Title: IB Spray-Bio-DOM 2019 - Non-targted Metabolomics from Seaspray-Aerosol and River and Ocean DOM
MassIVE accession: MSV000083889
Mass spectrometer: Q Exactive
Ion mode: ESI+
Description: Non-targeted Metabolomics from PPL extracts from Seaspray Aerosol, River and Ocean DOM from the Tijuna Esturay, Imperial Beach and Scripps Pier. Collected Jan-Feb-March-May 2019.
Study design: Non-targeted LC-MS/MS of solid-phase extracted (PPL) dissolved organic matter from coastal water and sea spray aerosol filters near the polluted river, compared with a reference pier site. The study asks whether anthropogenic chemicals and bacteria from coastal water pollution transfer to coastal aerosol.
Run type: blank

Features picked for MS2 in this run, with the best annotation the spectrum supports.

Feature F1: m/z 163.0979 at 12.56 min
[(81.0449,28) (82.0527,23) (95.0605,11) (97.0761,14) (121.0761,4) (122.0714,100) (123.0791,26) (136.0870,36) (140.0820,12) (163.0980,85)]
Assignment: The ion is C8H11N4+.
Peak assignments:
163.0980 precursor
136.0870 C7H10N3+ (loss of HCN)
123.0791 C6H9N3+•
122.0714 C6H8N3+ (loss of C2H3N)
121.0761 C7H9N2+ (loss of CH2N2)
97.0761 C5H9N2+ (loss of C3H2N2)
95.0605 C5H7N2+ (loss of C3H4N2)
81.0449 C4H5N2+ (loss of C4H6N2)

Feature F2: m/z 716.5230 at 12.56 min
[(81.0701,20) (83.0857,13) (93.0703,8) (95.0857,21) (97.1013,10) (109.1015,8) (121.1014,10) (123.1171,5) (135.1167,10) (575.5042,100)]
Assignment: Fragments are those of a phosphatidylethanolamine. Mass fits PE 34:2, C39H74NO8P, as [M+H]+.
Peak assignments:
575.5042 C37H67O4+
135.1167 C10H15+
123.1171 C9H15+
121.1014 C9H13+
109.1015 C8H13+
97.1013 C7H13+
95.0857 C7H11+
93.0703 C7H9+
83.0857 C6H11+
81.0701 C6H9+

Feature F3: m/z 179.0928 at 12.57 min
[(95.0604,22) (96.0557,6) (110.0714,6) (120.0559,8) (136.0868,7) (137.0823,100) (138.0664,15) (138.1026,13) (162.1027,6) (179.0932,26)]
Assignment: The ion is C8H11N4O+.
Peak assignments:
179.0932 precursor
138.0664 C6H8N3O+ (loss of C2H3N)
137.0823 C6H9N4+ (loss of C2H2O)
136.0868 C7H10N3+ (loss of HNCO)
120.0559 C6H6N3+ (loss of C2H5NO)
110.0714 C5H8N3+ (loss of C3H3NO)
96.0557 C4H6N3+ (loss of C4H5NO)
95.0604 C5H7N2+ (loss of C3H4N2O)

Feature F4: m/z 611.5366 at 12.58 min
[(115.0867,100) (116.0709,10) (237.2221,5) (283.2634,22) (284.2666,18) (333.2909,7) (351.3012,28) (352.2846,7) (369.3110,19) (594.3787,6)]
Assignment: The ion is C36H71N2O5+.
Peak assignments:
369.3110 C21H41N2O3+
352.2846 C21H38NO3+
351.3012 C21H39N2O2+
333.2909 C21H37N2O+
283.2634 C18H35O2+
237.2221 C16H29O+
116.0709 C5H10NO2+
115.0867 C5H11N2O+

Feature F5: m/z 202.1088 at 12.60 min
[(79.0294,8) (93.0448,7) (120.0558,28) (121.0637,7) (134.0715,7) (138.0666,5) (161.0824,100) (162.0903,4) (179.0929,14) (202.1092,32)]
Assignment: The ion is C10H12N5+.
Peak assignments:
202.1092 precursor
161.0824 C8H9N4+ (loss of C2H3N)
134.0715 C7H8N3+ (loss of C3H4N2)
120.0558 C6H6N3+ (loss of C4H6N2)
93.0448 C5H5N2+
79.0294 C4H3N2+

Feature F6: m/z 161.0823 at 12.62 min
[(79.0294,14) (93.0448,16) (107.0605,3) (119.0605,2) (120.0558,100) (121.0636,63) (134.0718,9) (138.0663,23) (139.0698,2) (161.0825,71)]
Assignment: The ion is C8H9N4+.
Peak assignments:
161.0825 precursor
134.0718 C7H8N3+ (loss of HCN)
121.0636 C6H7N3+•
120.0558 C6H6N3+ (loss of C2H3N)
93.0448 C5H5N2+ (loss of C3H4N2)
79.0294 C4H3N2+ (loss of C4H6N2)

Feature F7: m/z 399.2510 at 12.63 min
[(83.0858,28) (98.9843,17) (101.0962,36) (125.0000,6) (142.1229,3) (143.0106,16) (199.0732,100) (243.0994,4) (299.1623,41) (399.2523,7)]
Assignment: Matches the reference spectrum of Tri(butoxyethyl)phosphate. Formula C18H39O7P, ion [M+H]+, structure CCCCOCCOP(=O)(OCCOCCCC)OCCOCCCC.
Peak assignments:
399.2523 precursor
299.1623 C12H28O6P+
243.0994 C8H20O6P+
199.0732 C6H16O5P+
143.0106 C2H8O5P+
125.0000 C2H6O4P+
101.0962 C6H13O+
98.9843 H4O4P+
83.0858 C6H11+

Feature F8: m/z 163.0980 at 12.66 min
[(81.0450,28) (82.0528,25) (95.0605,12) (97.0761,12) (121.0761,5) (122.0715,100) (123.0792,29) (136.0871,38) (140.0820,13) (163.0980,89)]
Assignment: The ion is C8H11N4+.
Peak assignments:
163.0980 precursor
136.0871 C7H10N3+ (loss of HCN)
123.0792 C6H9N3+•
122.0715 C6H8N3+ (loss of C2H3N)
121.0761 C7H9N2+ (loss of CH2N2)
97.0761 C5H9N2+ (loss of C3H2N2)
95.0605 C5H7N2+ (loss of C3H4N2)
81.0450 C4H5N2+ (loss of C4H6N2)

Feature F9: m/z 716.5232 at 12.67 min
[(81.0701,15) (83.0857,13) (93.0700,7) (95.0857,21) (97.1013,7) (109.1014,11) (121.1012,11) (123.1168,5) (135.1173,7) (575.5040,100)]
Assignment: [M+H]+ of PE 34:2, C39H74NO8P (rule-based lipid annotation).
Peak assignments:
575.5040 C37H67O4+
135.1173 C10H15+
123.1168 C9H15+
121.1012 C9H13+
109.1014 C8H13+
97.1013 C7H13+
95.0857 C7H11+
93.0700 C7H9+
83.0857 C6H11+
81.0701 C6H9+

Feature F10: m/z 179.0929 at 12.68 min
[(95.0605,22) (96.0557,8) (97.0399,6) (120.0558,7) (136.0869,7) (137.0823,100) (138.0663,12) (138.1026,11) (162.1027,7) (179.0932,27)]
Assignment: The ion is C8H11N4O+.
Peak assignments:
179.0932 precursor
138.0663 C6H8N3O+ (loss of C2H3N)
137.0823 C6H9N4+ (loss of C2H2O)
136.0869 C7H10N3+ (loss of HNCO)
120.0558 C6H6N3+ (loss of C2H5NO)
97.0399 C4H5N2O+ (loss of C4H6N2)
96.0557 C4H6N3+ (loss of C4H5NO)
95.0605 C5H7N2+ (loss of C3H4N2O)

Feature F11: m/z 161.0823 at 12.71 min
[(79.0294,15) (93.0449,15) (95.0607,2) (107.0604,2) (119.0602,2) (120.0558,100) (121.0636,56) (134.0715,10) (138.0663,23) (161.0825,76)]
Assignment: The ion is C8H9N4+.
Peak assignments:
161.0825 precursor
134.0715 C7H8N3+ (loss of HCN)
121.0636 C6H7N3+•
120.0558 C6H6N3+ (loss of C2H3N)
93.0449 C5H5N2+ (loss of C3H4N2)
79.0294 C4H3N2+ (loss of C4H6N2)

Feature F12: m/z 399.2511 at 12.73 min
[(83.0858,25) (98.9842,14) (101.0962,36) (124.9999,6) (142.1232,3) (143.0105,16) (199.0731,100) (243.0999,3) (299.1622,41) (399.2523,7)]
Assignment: Level 2: Tri(butoxyethyl)phosphate | C18H39O7P | [M+H]+ | CCCCOCCOP(=O)(OCCOCCCC)OCCOCCCC.
Peak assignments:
399.2523 precursor
299.1622 C12H28O6P+
243.0999 C8H20O6P+
199.0731 C6H16O5P+
143.0105 C2H8O5P+
124.9999 C2H6O4P+
101.0962 C6H13O+
98.9842 H4O4P+
83.0858 C6H11+

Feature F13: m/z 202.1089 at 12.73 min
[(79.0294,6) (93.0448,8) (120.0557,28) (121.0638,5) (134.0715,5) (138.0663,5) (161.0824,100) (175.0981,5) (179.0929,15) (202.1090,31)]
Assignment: The ion is C10H12N5+.
Peak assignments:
202.1090 precursor
175.0981 C9H11N4+ (loss of HCN)
161.0824 C8H9N4+ (loss of C2H3N)
134.0715 C7H8N3+ (loss of C3H4N2)
120.0557 C6H6N3+ (loss of C4H6N2)
93.0448 C5H5N2+
79.0294 C4H3N2+

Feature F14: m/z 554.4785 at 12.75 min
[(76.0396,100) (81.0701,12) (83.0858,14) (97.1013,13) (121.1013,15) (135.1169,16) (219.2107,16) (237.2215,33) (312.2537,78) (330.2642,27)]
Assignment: The ion is C33H64NO5+.
Peak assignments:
330.2642 C18H36NO4+
312.2537 C18H34NO3+
237.2215 C16H29O+
219.2107 C16H27+
135.1169 C10H15+
121.1013 C9H13+
97.1013 C7H13+
83.0858 C6H11+
81.0701 C6H9+
76.0396 C2H6NO2+

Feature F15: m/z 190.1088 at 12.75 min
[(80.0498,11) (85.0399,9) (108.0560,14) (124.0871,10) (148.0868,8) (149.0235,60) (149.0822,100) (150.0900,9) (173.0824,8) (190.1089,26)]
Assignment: The ion is C9H12N5+.
Peak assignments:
190.1089 precursor
173.0824 C9H9N4+ (loss of NH3)
149.0822 C7H9N4+ (loss of C2H3N)
148.0868 C8H10N3+ (loss of CH2N2)
124.0871 C6H10N3+ (loss of C3H2N2)
108.0560 C5H6N3+ (loss of C4H6N2)
80.0498 C5H6N+

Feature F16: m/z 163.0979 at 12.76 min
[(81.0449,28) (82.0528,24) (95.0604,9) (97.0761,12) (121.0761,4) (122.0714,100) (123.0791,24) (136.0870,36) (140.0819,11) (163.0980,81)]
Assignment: The ion is C8H11N4+.
Peak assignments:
163.0980 precursor
136.0870 C7H10N3+ (loss of HCN)
123.0791 C6H9N3+•
122.0714 C6H8N3+ (loss of C2H3N)
121.0761 C7H9N2+ (loss of CH2N2)
97.0761 C5H9N2+ (loss of C3H2N2)
95.0604 C5H7N2+ (loss of C3H4N2)
81.0449 C4H5N2+ (loss of C4H6N2)

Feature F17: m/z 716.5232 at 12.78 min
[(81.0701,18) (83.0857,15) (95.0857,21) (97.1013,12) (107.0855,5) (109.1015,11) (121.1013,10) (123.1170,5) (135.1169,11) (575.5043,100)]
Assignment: PE 34:2, C39H74NO8P, [M+H]+; phosphatidylethanolamine by its class-specific fragments.
Peak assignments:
575.5043 C37H67O4+
135.1169 C10H15+
123.1170 C9H15+
121.1013 C9H13+
109.1015 C8H13+
107.0855 C8H11+
97.1013 C7H13+
95.0857 C7H11+
83.0857 C6H11+
81.0701 C6H9+

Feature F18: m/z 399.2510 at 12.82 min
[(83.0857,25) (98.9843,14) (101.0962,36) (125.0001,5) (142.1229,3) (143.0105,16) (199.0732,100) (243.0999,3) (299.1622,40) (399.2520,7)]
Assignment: [M+H]+ of Tri(butoxyethyl)phosphate (C18H39O7P); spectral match. CCCCOCCOP(=O)(OCCOCCCC)OCCOCCCC.
Peak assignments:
399.2520 precursor
299.1622 C12H28O6P+
243.0999 C8H20O6P+
199.0732 C6H16O5P+
143.0105 C2H8O5P+
125.0001 C2H6O4P+
101.0962 C6H13O+
98.9843 H4O4P+
83.0857 C6H11+

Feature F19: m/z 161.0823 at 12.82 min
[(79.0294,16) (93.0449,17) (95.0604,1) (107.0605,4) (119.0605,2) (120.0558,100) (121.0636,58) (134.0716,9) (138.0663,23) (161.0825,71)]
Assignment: The ion is C8H9N4+.
Peak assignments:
161.0825 precursor
134.0716 C7H8N3+ (loss of HCN)
121.0636 C6H7N3+•
120.0558 C6H6N3+ (loss of C2H3N)
93.0449 C5H5N2+ (loss of C3H4N2)
79.0294 C4H3N2+ (loss of C4H6N2)

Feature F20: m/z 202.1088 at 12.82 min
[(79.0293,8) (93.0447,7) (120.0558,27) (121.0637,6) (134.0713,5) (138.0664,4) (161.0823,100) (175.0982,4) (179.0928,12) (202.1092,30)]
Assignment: The ion is C10H12N5+.
Peak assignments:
202.1092 precursor
175.0982 C9H11N4+ (loss of HCN)
161.0823 C8H9N4+ (loss of C2H3N)
134.0713 C7H8N3+ (loss of C3H4N2)
120.0558 C6H6N3+ (loss of C4H6N2)
93.0447 C5H5N2+
79.0293 C4H3N2+

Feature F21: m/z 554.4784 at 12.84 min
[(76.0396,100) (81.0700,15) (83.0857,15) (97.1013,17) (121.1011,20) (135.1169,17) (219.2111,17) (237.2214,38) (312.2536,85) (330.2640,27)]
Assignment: The ion is C33H64NO5+. Likely class: Carboxylic acids and derivatives.
Peak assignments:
330.2640 C18H36NO4+
312.2536 C18H34NO3+
237.2214 C16H29O+
219.2111 C16H27+
135.1169 C10H15+
121.1011 C9H13+
97.1013 C7H13+
83.0857 C6H11+
81.0700 C6H9+
76.0396 C2H6NO2+

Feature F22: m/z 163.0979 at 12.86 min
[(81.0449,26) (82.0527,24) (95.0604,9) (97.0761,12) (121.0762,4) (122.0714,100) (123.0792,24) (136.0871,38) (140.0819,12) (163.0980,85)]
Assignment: The ion is C8H11N4+.
Peak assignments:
163.0980 precursor
136.0871 C7H10N3+ (loss of HCN)
123.0792 C6H9N3+•
122.0714 C6H8N3+ (loss of C2H3N)
121.0762 C7H9N2+ (loss of CH2N2)
97.0761 C5H9N2+ (loss of C3H2N2)
95.0604 C5H7N2+ (loss of C3H4N2)
81.0449 C4H5N2+ (loss of C4H6N2)

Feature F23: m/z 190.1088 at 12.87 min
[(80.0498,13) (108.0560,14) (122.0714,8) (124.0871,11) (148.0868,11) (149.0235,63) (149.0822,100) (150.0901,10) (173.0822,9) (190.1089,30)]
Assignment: The ion is C9H12N5+.
Peak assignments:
190.1089 precursor
173.0822 C9H9N4+ (loss of NH3)
149.0822 C7H9N4+ (loss of C2H3N)
148.0868 C8H10N3+ (loss of CH2N2)
124.0871 C6H10N3+ (loss of C3H2N2)
122.0714 C6H8N3+ (loss of C3H4N2)
108.0560 C5H6N3+ (loss of C4H6N2)
80.0498 C5H6N+

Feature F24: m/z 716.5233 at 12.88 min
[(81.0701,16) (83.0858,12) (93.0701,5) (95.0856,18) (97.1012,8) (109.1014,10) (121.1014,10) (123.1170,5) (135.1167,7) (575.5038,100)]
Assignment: phosphatidylethanolamine; PE 34:2; C39H74NO8P; [M+H]+.
Peak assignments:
575.5038 C37H67O4+
135.1167 C10H15+
123.1170 C9H15+
121.1014 C9H13+
109.1014 C8H13+
97.1012 C7H13+
95.0856 C7H11+
93.0701 C7H9+
83.0858 C6H11+
81.0701 C6H9+

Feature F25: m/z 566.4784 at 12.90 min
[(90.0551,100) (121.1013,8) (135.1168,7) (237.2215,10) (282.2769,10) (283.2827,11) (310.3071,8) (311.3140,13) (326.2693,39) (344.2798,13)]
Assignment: Ion C34H64NO5+, likely [M+H]+ of C34H63NO5; structure open.
Possible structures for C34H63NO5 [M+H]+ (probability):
0.21 COC(=O)CNC(=O)CC(CCCCCCCCCCC(C)C)OC(=O)CCC=CCCCCCCCC(C)C (in silico)
0.79 other
Peak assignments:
344.2798 C19H38NO4+
326.2693 C19H36NO3+
237.2215 C16H29O+
135.1168 C10H15+
121.1013 C9H13+
90.0551 C3H8NO2+

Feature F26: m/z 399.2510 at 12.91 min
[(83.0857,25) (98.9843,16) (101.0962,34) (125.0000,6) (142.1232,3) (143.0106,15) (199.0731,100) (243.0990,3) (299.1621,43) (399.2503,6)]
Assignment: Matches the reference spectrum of Tri(butoxyethyl)phosphate. Formula C18H39O7P, ion [M+H]+, structure CCCCOCCOP(=O)(OCCOCCCC)OCCOCCCC.
Peak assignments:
399.2503 precursor
299.1621 C12H28O6P+
243.0990 C8H20O6P+
199.0731 C6H16O5P+
143.0106 C2H8O5P+
125.0000 C2H6O4P+
101.0962 C6H13O+
98.9843 H4O4P+
83.0857 C6H11+

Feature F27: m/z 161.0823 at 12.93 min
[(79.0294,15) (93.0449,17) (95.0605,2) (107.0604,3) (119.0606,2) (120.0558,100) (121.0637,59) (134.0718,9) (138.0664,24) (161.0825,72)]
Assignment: The ion is C8H9N4+.
Peak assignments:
161.0825 precursor
134.0718 C7H8N3+ (loss of HCN)
121.0637 C6H7N3+•
120.0558 C6H6N3+ (loss of C2H3N)
93.0449 C5H5N2+ (loss of C3H4N2)
79.0294 C4H3N2+ (loss of C4H6N2)

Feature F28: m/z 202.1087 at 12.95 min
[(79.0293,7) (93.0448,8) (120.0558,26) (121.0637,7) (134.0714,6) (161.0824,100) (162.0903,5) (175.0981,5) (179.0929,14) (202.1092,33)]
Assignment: The ion is C10H12N5+.
Peak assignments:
202.1092 precursor
175.0981 C9H11N4+ (loss of HCN)
161.0824 C8H9N4+ (loss of C2H3N)
134.0714 C7H8N3+ (loss of C3H4N2)
120.0558 C6H6N3+ (loss of C4H6N2)
93.0448 C5H5N2+
79.0293 C4H3N2+

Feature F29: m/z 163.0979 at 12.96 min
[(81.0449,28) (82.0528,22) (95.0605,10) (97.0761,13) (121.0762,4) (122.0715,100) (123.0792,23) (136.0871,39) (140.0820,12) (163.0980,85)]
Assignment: The ion is C8H11N4+.
Peak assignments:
163.0980 precursor
136.0871 C7H10N3+ (loss of HCN)
123.0792 C6H9N3+•
122.0715 C6H8N3+ (loss of C2H3N)
121.0762 C7H9N2+ (loss of CH2N2)
97.0761 C5H9N2+ (loss of C3H2N2)
95.0605 C5H7N2+ (loss of C3H4N2)
81.0449 C4H5N2+ (loss of C4H6N2)

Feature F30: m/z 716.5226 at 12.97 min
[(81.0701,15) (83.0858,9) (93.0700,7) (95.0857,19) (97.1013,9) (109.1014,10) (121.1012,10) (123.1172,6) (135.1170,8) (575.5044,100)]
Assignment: Lipid: PE 34:2 (C39H74NO8P, [M+H]+).
Peak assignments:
575.5044 C37H67O4+
135.1170 C10H15+
123.1172 C9H15+
121.1012 C9H13+
109.1014 C8H13+
97.1013 C7H13+
95.0857 C7H11+
93.0700 C7H9+
83.0858 C6H11+
81.0701 C6H9+
